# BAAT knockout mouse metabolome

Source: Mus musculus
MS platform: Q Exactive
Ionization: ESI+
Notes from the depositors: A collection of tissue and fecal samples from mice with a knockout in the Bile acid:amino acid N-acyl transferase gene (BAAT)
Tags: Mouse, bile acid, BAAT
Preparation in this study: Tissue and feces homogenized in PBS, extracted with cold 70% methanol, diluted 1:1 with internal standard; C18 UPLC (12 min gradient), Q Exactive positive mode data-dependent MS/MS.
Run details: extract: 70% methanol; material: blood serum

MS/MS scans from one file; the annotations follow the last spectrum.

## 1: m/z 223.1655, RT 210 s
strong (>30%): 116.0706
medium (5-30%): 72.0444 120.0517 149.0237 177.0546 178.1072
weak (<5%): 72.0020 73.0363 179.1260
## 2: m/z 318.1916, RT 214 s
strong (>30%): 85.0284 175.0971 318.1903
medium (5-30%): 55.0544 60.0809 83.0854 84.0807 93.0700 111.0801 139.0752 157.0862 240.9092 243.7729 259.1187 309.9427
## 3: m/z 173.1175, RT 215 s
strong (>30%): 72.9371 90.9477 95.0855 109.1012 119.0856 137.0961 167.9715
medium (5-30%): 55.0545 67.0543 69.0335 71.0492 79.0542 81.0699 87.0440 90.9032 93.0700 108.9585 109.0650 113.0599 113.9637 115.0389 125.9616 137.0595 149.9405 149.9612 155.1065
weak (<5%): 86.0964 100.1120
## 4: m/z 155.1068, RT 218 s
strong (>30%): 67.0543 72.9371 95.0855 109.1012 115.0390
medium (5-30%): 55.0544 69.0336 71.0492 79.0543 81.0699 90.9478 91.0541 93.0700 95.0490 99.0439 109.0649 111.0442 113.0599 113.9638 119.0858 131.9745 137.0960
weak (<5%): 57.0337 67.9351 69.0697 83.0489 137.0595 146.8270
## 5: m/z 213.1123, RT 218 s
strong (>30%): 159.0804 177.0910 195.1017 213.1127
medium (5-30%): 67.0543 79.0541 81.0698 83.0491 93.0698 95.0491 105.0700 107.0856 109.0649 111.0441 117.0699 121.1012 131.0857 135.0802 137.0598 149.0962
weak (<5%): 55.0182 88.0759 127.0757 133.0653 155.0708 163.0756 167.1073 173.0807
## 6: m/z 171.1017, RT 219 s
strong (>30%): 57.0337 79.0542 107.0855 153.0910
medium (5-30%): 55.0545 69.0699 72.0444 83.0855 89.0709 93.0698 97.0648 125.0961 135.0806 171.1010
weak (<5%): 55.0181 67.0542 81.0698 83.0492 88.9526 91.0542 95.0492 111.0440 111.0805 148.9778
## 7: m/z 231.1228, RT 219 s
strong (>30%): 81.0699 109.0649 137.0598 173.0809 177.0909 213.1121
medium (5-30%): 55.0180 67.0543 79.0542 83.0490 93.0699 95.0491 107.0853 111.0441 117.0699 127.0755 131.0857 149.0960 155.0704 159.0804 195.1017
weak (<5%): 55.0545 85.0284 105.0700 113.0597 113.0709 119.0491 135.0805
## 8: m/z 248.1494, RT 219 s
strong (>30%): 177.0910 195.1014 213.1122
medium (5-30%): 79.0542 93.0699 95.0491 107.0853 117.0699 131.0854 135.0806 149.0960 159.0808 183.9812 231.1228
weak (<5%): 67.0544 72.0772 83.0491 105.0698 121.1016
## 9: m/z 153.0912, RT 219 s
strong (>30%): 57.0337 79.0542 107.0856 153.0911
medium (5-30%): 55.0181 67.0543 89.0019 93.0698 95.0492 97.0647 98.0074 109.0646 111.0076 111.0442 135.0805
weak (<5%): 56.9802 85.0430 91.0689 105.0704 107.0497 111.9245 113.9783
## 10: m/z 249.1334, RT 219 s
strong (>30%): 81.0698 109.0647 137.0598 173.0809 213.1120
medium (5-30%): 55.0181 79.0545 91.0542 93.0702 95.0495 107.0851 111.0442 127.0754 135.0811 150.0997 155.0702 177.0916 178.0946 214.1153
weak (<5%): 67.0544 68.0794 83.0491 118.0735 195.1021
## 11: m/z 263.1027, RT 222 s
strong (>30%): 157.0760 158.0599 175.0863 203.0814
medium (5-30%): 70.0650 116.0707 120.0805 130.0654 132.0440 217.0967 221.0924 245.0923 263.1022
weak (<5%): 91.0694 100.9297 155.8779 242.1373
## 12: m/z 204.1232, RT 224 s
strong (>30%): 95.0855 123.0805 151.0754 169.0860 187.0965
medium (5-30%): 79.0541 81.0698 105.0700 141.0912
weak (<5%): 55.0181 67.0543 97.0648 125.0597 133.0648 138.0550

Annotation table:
1 (223.1655): Likely formula C9H19NO4 ([M+NH4]+, ion C9H23N2O4+).
Possible structures for C9H19NO4 [M+NH4]+ (probability): CCOCCOCCOC(=O)N(C)C (in silico): 0.14 | other: 0.86
Peak assignments: m/z 178.1072 C7H16NO4+ (C2H7N lost) | m/z 116.0706 C5H10NO2+ | m/z 72.0444 C3H6NO+
2 (318.1916): Lipid: CAR 8:1;O2 (C15H27NO6, [M+H]+). Only the carbons, unsaturation and extra oxygens of the chain are known.
Peak assignments: m/z 318.1903 precursor | m/z 175.0971 C8H15O4+ | m/z 157.0862 C8H13O3+ | m/z 139.0752 C8H11O2+ | m/z 111.0801 C7H11O+ | m/z 93.0700 C7H9+ | m/z 85.0284 C4H5O2+ | m/z 84.0807 C5H10N+ | m/z 83.0854 C6H11+ | m/z 60.0809 C3H10N+ | m/z 55.0544 C4H7+
3 (173.1175): Composition C9H17O3+; not identified further. Confidence 0.98.
Peak assignments: m/z 155.1065 C9H15O2+ (H2O lost) | m/z 137.0961 C9H13O+ (2 H2O lost) | m/z 119.0856 C9H11+ (3 H2O lost) | m/z 115.0389 C5H7O3+ (C4H10 lost) | m/z 113.0599 C6H9O2+ (C3H8O lost) | m/z 109.1012 C8H13+ (CH2O2 + H2O lost) | m/z 109.0650 C7H9O+ (C2H8O2 lost) | m/z 95.0855 C7H11+ (C2H6O3 lost) | m/z 93.0700 C7H9+ (C2H8O3 lost) | m/z 87.0440 C4H7O2+ (C5H10O lost) | m/z 81.0699 C6H9+ (C3H8O3 lost) | m/z 79.0542 C6H7+ (C3H10O3 lost) | m/z 71.0492 C4H7O+ | m/z 69.0335 C4H5O+ | m/z 67.0543 C5H7+ | m/z 55.0545 C4H7+
4 (155.1068): Composition C9H15O2+; not identified further. Confidence 1.00.
Peak assignments: m/z 137.0960 C9H13O+ (H2O lost) | m/z 119.0858 C9H11+ (2 H2O lost) | m/z 113.0599 C6H9O2+ (C3H6 lost) | m/z 111.0442 C6H7O2+ (C3H8 lost) | m/z 109.1012 C8H13+ (CH2O2 lost) | m/z 109.0649 C7H9O+ (C2H6O lost) | m/z 99.0439 C5H7O2+ (C4H8 lost) | m/z 95.0855 C7H11+ (C2H4O2 lost) | m/z 95.0490 C6H7O+ (C3H8O lost) | m/z 93.0700 C7H9+ (C2H6O2 lost) | m/z 91.0541 C7H7+ (C2H8O2 lost) | m/z 83.0489 C5H7O+ (C4H8O lost) | m/z 81.0699 C6H9+ (C3H6O2 lost) | m/z 79.0543 C6H7+ (C3H8O2 lost) | m/z 71.0492 C4H7O+ (C5H8O lost) | m/z 69.0697 C5H9+ (C4H6O2 lost) | m/z 69.0336 C4H5O+ (C5H10O lost) | m/z 67.0543 C5H7+ (C4H8O2 lost) | m/z 57.0337 C3H5O+ (C6H10O lost) | m/z 55.0544 C4H7+
5 (213.1123): Composition C11H17O4+; not identified further. Co-elutes with 7, which gives this ion as a fragment: possibly formed in the source.
Peak assignments: m/z 213.1127 precursor | m/z 195.1017 C11H15O3+ (H2O lost) | m/z 177.0910 C11H13O2+ (2 H2O lost) | m/z 173.0807 C8H13O4+ (C3H4 lost) | m/z 159.0804 C11H11O+ (3 H2O lost) | m/z 155.0708 C8H11O3+ (C3H6O lost) | m/z 149.0962 C10H13O+ (CH2O2 + H2O lost) | m/z 137.0598 C8H9O2+ (C3H8O2 lost) | m/z 135.0802 C9H11O+ (C2H6O3 lost) | m/z 131.0857 C10H11+ (CH6O4 lost) | m/z 127.0757 C7H11O2+ (C4H6O2 lost) | m/z 121.1012 C9H13+ (C2H4O4 lost) | m/z 117.0699 C9H9+ (C2H8O4 lost) | m/z 111.0441 C6H7O2+ | m/z 109.0649 C7H9O+ | m/z 107.0856 C8H11+ | m/z 105.0700 C8H9+ | m/z 95.0491 C6H7O+ | m/z 93.0698 C7H9+ | m/z 83.0491 C5H7O+ | m/z 81.0698 C6H9+ | m/z 79.0541 C6H7+ | m/z 67.0543 C5H7+ | m/z 55.0182 C3H3O+
6 (171.1017): Composition C9H15O3+; not identified further.
Peak assignments: m/z 171.1010 precursor | m/z 153.0910 C9H13O2+ (H2O lost) | m/z 135.0806 C9H11O+ (2 H2O lost) | m/z 125.0961 C8H13O+ (CH2O2 lost) | m/z 111.0440 C6H7O2+ (C3H8O lost) | m/z 107.0855 C8H11+ (CH2O2 + H2O lost) | m/z 97.0648 C6H9O+ (C3H6O2 lost) | m/z 93.0698 C7H9+ (C2H6O3 lost) | m/z 83.0855 C6H11+ (C3H4O3 lost) | m/z 81.0698 C6H9+ (C3H6O3 lost) | m/z 79.0542 C6H7+ (C3H8O3 lost) | m/z 69.0699 C5H9+ | m/z 67.0542 C5H7+ | m/z 57.0337 C3H5O+ | m/z 55.0545 C4H7+
7 (231.1228): Likely formula C11H18O5 ([M+H]+, ion C11H19O5+).
Peak assignments: m/z 213.1121 C11H17O4+ (H2O lost) | m/z 195.1017 C11H15O3+ (2 H2O lost) | m/z 177.0909 C11H13O2+ (3 H2O lost) | m/z 173.0809 C8H13O4+ (C3H6O lost) | m/z 159.0804 C11H11O+ (H8O4 lost) | m/z 155.0704 C8H11O3+ (C3H8O2 lost) | m/z 149.0960 C10H13O+ (CH6O4 lost) | m/z 137.0598 C8H9O2+ (C3H10O3 lost) | m/z 135.0805 C9H11O+ (C2H8O4 lost) | m/z 131.0857 C10H11+ | m/z 127.0755 C7H11O2+ | m/z 117.0699 C9H9+ | m/z 111.0441 C6H7O2+ | m/z 109.0649 C7H9O+ | m/z 107.0853 C8H11+ | m/z 95.0491 C6H7O+ | m/z 93.0699 C7H9+ | m/z 85.0284 C4H5O2+ | m/z 83.0490 C5H7O+ | m/z 81.0699 C6H9+ | m/z 79.0542 C6H7+ | m/z 67.0543 C5H7+ | m/z 55.0180 C3H3O+
8 (248.1494): Likely formula C11H18O5 ([M+NH4]+, ion C11H22NO5+).
Peak assignments: m/z 231.1228 C11H19O5+ (NH3 lost) | m/z 213.1122 C11H17O4+ (H2O + NH3 lost) | m/z 195.1014 C11H15O3+ (2 H2O + NH3 lost) | m/z 177.0910 C11H13O2+ (H9NO3 lost) | m/z 159.0808 C11H11O+ (H11NO4 lost) | m/z 149.0960 C10H13O+ (CH9NO4 lost) | m/z 135.0806 C9H11O+ | m/z 131.0854 C10H11+ | m/z 121.1016 C9H13+ | m/z 117.0699 C9H9+ | m/z 107.0853 C8H11+ | m/z 105.0698 C8H9+ | m/z 95.0491 C6H7O+ | m/z 93.0699 C7H9+ | m/z 83.0491 C5H7O+ | m/z 79.0542 C6H7+ | m/z 67.0544 C5H7+
9 (153.0912): Composition C9H13O2+; not identified further. Confidence 1.00. May be an in-source fragment of 6.
Peak assignments: m/z 153.0911 precursor | m/z 135.0805 C9H11O+ (H2O lost) | m/z 111.0442 C6H7O2+ (C3H6 lost) | m/z 109.0646 C7H9O+ (C2H4O lost) | m/z 107.0856 C8H11+ (CH2O2 lost) | m/z 107.0497 C7H7O+ (C2H6O lost) | m/z 97.0647 C6H9O+ (C3H4O lost) | m/z 95.0492 C6H7O+ (C3H6O lost) | m/z 93.0698 C7H9+ (C2H4O2 lost) | m/z 79.0542 C6H7+ (C3H6O2 lost) | m/z 67.0543 C5H7+ (C4H6O2 lost) | m/z 57.0337 C3H5O+ (C6H8O lost) | m/z 55.0181 C3H3O+ (C6H10O lost)
10 (249.1334): Likely formula C11H20O6 ([M+H]+, ion C11H21O6+). Confidence 0.92.
Peak assignments: m/z 213.1120 C11H17O4+ (2 H2O lost) | m/z 195.1021 C11H15O3+ (3 H2O lost) | m/z 177.0916 C11H13O2+ (H8O4 lost) | m/z 173.0809 C8H13O4+ (C3H8O2 lost) | m/z 155.0702 C8H11O3+ (C3H10O3 lost) | m/z 137.0598 C8H9O2+ | m/z 135.0811 C9H11O+ | m/z 127.0754 C7H11O2+ | m/z 111.0442 C6H7O2+ | m/z 109.0647 C7H9O+ | m/z 107.0851 C8H11+ | m/z 95.0495 C6H7O+ | m/z 93.0702 C7H9+ | m/z 91.0542 C7H7+ | m/z 83.0491 C5H7O+ | m/z 81.0698 C6H9+ | m/z 79.0545 C6H7+ | m/z 67.0544 C5H7+ | m/z 55.0181 C3H3O+
11 (263.1027): Likely formula C13H14N2O4 ([M+H]+, ion C13H15N2O4+). Class: Indoles and derivatives.
Possible structures for C13H14N2O4 [M+H]+ (probability): CC(=O)N1C(C(=O)O)CC2(O)c3ccccc3NC12: 0.40 | 2-acetamido-3-(2-oxo-1,3-dihydroindol-3-yl)propanoic acid, CC(=O)NC(CC1C(=O)Nc2ccccc21)C(=O)O: 0.16 | other: 0.44
Peak assignments: m/z 263.1022 precursor | m/z 245.0923 C13H13N2O3+ (H2O lost) | m/z 221.0924 C11H13N2O3+ (C2H2O lost) | m/z 217.0967 C12H13N2O2+ (CH2O2 lost) | m/z 203.0814 C11H11N2O2+ (C2H4O2 lost) | m/z 175.0863 C10H11N2O+ (C3H4O3 lost) | m/z 158.0599 C10H8NO+ | m/z 157.0760 C10H9N2+ | m/z 132.0440 C8H6NO+ | m/z 130.0654 C9H8N+ | m/z 116.0707 C5H10NO2+ | m/z 70.0650 C4H8N+
12 (204.1232): Composition C9H18NO4+; not identified further. Confidence 1.00.
Peak assignments: m/z 187.0965 C9H15O4+ (NH3 lost) | m/z 169.0860 C9H13O3+ (H2O + NH3 lost) | m/z 151.0754 C9H11O2+ (2 H2O + NH3 lost) | m/z 141.0912 C8H13O2+ (CH5NO2 lost) | m/z 123.0805 C8H11O+ (CH7NO3 lost) | m/z 105.0700 C8H9+ (CH9NO4 lost) | m/z 95.0855 C7H11+ | m/z 81.0698 C6H9+ | m/z 79.0541 C6H7+
